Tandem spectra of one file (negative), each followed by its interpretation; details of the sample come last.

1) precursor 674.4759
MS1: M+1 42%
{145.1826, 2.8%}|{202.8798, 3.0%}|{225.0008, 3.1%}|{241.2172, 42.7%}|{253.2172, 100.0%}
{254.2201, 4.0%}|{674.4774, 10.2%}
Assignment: Ion C36H69NO8P-, likely [M-H]- of C36H70NO8P; structure open. (p = 0.99). Eluted at 9.8 min. CE 30.
Peak assignments: m/z 241.2172 C15H29O2-; m/z 253.2172 C16H29O2-; m/z 674.4774 C36H69NO8P- (precursor)

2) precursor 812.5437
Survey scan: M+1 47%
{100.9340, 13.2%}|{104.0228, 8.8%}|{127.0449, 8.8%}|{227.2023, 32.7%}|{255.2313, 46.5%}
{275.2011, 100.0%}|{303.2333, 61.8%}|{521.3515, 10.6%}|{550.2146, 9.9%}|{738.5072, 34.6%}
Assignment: [M+CH3COO]- of PC 14:0_20:4, C42H76NO8P (rule-based lipid annotation). Chain lengths come from the fragments; sn-positions and double-bond positions are open. Eluted at 8.7 min. CE 30.
Peak assignments: m/z 227.2023 C14H27O2-; m/z 275.2011 C18H27O2-; m/z 303.2333 C20H31O2-; m/z 738.5072 C41H73NO8P- (C3H6O2 lost)

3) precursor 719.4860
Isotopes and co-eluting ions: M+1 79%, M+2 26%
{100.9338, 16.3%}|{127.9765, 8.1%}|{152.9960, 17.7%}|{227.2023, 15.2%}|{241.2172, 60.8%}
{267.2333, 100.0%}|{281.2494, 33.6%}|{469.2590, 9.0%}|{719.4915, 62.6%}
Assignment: Lipid: PG 15:0_17:1 (C38H73O10P, [M-H]-). Double-bond positions are not determined. Eluted at 8.7 min. CE 30.
Peak assignments: m/z 152.9960 C3H6O5P-; m/z 227.2023 C14H27O2-; m/z 241.2172 C15H29O2-; m/z 267.2333 C17H31O2-; m/z 281.2494 C18H33O2-; m/z 719.4915 C38H72O10P- (precursor)

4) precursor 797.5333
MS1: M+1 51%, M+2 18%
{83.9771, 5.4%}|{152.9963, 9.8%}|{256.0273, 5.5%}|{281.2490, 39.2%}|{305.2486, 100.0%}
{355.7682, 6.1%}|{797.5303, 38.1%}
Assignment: [M-H]- of PG 18:1_20:3, C44H79O10P (rule-based lipid annotation). Eluted at 9.9 min. CE 30.
Peak assignments: m/z 152.9963 C3H6O5P-; m/z 281.2490 C18H33O2-; m/z 305.2486 C20H33O2-; m/z 797.5303 C44H78O10P- (precursor)

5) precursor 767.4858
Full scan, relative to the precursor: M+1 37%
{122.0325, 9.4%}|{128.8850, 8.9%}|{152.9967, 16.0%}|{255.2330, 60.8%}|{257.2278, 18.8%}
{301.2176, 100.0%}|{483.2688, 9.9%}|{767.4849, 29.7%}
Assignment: phosphatidylglycerol (or its isomer BMP); PG 16:0_20:5; C42H73O10P; [M-H]-. Eluted at 7.8 min. CE 30.
Peak assignments: m/z 152.9967 C3H6O5P-; m/z 255.2330 C16H31O2-; m/z 257.2278 C19H29-; m/z 301.2176 C20H29O2-; m/z 767.4849 C42H72O10P- (precursor)

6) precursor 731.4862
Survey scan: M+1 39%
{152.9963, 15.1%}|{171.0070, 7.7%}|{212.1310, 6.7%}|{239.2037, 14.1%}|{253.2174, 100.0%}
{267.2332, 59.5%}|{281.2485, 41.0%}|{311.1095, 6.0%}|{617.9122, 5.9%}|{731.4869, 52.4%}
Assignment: Level 3: PG 16:1_17:1 | C39H73O10P | [M-H]-. Eluted at 8.2 min. CE 30.
Peak assignments: m/z 152.9963 C3H6O5P-; m/z 171.0070 C3H8O6P-; m/z 253.2174 C16H29O2-; m/z 267.2332 C17H31O2-; m/z 281.2485 C18H33O2-; m/z 731.4869 C39H72O10P- (precursor)

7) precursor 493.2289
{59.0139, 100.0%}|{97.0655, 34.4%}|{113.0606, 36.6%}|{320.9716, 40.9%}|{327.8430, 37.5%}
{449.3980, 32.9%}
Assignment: The ion is C22H37O12-. Another ion of the same compound would help confirm this. (p = 0.91). Eluted at 9.7 min. CE 30.
Peak assignments: m/z 59.0139 C2H3O2-; m/z 97.0655 C6H9O-; m/z 113.0606 C6H9O2-

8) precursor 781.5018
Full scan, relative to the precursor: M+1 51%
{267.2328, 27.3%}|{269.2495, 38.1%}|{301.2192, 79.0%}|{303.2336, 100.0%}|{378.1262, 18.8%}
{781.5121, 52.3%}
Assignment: Ion C43H74O10P-, likely [M-H]- of C43H75O10P; structure open. Class: Glycerophospholipids. (p = 0.96). Eluted at 8.5 min. CE 30.
Peak assignments: m/z 267.2328 C17H31O2-; m/z 269.2495 C17H33O2-; m/z 303.2336 C20H31O2-

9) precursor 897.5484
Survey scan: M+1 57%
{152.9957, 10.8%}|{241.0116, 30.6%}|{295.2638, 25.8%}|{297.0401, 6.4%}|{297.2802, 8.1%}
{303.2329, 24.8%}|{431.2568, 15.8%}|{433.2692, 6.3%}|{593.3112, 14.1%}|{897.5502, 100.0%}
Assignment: [M-H]- of PI 19:1_20:4, C48H83O13P (rule-based lipid annotation). Eluted at 9.9 min. CE 30.
Peak assignments: m/z 152.9957 C3H6O5P-; m/z 241.0116 C6H10O8P-; m/z 295.2638 C19H35O2-; m/z 297.0401 C16H9O6-; m/z 297.2802 C19H37O2-; m/z 303.2329 C20H31O2-; m/z 431.2568 C22H40O6P-; m/z 593.3112 C28H50O11P-; m/z 897.5502 C48H82O13P- (precursor)

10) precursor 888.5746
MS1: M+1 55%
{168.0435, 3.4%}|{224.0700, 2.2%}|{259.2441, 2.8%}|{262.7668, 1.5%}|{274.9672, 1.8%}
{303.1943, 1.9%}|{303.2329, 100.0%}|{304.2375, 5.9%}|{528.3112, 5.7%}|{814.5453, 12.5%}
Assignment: The ion is C50H83NO10P-. (p = 1.00). Eluted at 8.0 min. CE 30.
Peak assignments: m/z 303.2329 C20H31O2-

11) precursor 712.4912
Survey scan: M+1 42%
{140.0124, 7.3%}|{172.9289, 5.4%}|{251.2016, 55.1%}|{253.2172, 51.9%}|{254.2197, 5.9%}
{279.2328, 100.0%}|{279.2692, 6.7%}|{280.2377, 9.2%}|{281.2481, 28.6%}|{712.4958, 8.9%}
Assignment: [M-H]- of PE 34:3, C39H72NO8P (rule-based lipid annotation). Eluted at 9.8 min. CE 30.
Peak assignments: m/z 140.0124 C2H7NO4P-; m/z 251.2016 C16H27O2-; m/z 253.2172 C16H29O2-; m/z 279.2328 C18H31O2-; m/z 279.2692 C19H35O-; m/z 281.2481 C18H33O2-; m/z 712.4958 C39H71NO8P- (precursor)

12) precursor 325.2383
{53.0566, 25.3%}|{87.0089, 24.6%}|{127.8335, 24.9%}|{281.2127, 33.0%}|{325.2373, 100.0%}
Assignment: The ion is C19H33O4-. (p = 0.90). Eluted at 9.5 min. CE 30.
Peak assignments: m/z 87.0089 C3H3O3-; m/z 281.2127 C17H29O3- (C2H4O lost); m/z 325.2373 C19H33O4- (precursor)

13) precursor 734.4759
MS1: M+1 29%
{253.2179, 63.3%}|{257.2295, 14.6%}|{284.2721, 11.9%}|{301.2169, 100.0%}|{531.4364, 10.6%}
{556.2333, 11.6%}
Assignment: Ion C41H69NO8P-, likely [M-H]- of C41H70NO8P; structure open. (p = 0.98). Eluted at 8.2 min. CE 30.
Peak assignments: m/z 253.2179 C16H29O2-; m/z 301.2169 C20H29O2-

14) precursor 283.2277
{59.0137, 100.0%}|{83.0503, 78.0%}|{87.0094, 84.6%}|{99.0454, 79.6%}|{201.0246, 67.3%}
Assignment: The ion is C17H31O3-. (p = 0.95). Eluted at 9.6 min. CE 30.
Peak assignments: m/z 59.0137 C2H3O2-; m/z 83.0503 C5H7O-; m/z 87.0094 C3H3O3-; m/z 99.0454 C5H7O2-

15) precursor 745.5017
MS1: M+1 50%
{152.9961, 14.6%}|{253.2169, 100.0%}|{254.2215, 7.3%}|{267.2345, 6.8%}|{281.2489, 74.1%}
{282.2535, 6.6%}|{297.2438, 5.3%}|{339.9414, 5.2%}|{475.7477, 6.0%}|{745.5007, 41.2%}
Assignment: Level 3: PG 16:1_18:1 | C40H75O10P | [M-H]-. Chain lengths come from the fragments; sn-positions and double-bond positions are open. Eluted at 8.9 min. CE 30.
Peak assignments: m/z 152.9961 C3H6O5P-; m/z 253.2169 C16H29O2-; m/z 281.2489 C18H33O2-; m/z 297.2438 C18H33O3-; m/z 745.5007 C40H74O10P- (precursor)

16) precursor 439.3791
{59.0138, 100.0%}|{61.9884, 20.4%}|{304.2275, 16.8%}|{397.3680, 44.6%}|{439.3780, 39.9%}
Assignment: The ion is C27H51O4-. (p = 0.95). Eluted at 8.1 min. CE 30.
Peak assignments: m/z 59.0138 C2H3O2-; m/z 397.3680 C25H49O3- (C2H2O lost); m/z 439.3780 C27H51O4- (precursor)

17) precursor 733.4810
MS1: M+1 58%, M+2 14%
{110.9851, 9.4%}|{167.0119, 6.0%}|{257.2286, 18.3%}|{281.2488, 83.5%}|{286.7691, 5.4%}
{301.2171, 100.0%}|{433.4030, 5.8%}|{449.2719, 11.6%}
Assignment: Ion C42H70O8P-, likely [M-H]- of C42H71O8P; structure open. (p = 0.99). Eluted at 8.5 min. CE 30.
Peak assignments: m/z 110.9851 CH4O4P-; m/z 167.0119 C4H8O5P-; m/z 281.2488 C18H33O2-; m/z 301.2171 C20H29O2-
Ranked candidates for C42H71O8P [M-H]-: CCC=CCC=CCC=CCC=CCC=CCCCC(=O)OC(COC(=O)CCCCCCCC=CCCCCCCCC)COP(=O)(O)OC, p=0.47; CCC=CCC=CCC=CCC=CCC=CCCCC(=O)OCC(COP(=O)(O)OC)OC(=O)CCCCCCCC=CCCCCCCCC (in silico), p=0.04; not listed, p=0.49

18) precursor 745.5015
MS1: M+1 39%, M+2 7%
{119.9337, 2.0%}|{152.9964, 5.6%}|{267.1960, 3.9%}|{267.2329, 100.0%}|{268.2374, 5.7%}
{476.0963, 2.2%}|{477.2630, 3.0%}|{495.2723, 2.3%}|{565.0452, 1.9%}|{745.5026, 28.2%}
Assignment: Lipid: PG 17:1_17:1 (C40H75O10P, [M-H]-). Eluted at 9.5 min. CE 30.
Peak assignments: m/z 152.9964 C3H6O5P-; m/z 267.2329 C17H31O2-; m/z 745.5026 C40H74O10P- (precursor)

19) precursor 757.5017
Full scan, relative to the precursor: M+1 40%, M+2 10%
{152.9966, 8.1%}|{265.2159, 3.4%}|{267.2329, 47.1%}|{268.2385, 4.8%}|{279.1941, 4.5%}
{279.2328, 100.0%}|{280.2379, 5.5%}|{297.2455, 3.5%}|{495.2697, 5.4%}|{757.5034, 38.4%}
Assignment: PG 17:1_18:2, C41H75O10P, [M-H]-; phosphatidylglycerol (or its isomer BMP) by its class-specific fragments. Eluted at 8.7 min. CE 30.
Peak assignments: m/z 152.9966 C3H6O5P-; m/z 267.2329 C17H31O2-; m/z 279.2328 C18H31O2-; m/z 757.5034 C41H74O10P- (precursor)

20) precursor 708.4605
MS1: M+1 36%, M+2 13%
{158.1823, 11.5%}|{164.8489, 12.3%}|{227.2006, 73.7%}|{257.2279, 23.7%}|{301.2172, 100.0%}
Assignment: Ion C39H67NO8P-, likely [M-H]- of C39H68NO8P; structure open. (p = 0.98). Eluted at 8.0 min. CE 30.
Peak assignments: m/z 257.2279 C19H29-; m/z 301.2172 C20H29O2-

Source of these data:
Organism or sample type: Caenorhabditis elegans
Mass spectrometer: Thermo Orbitrap ID-X Tribrid
Study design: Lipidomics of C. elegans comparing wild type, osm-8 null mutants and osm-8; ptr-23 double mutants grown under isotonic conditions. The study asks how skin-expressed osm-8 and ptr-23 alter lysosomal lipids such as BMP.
Sample: method: negative mode lipidomics, C18; genotype: osm-8(dr170) mutant; medium: NGM plates with OP50, 51 mM NaCl; material: whole worms (day 1 adults); time: day 1 adult
Project: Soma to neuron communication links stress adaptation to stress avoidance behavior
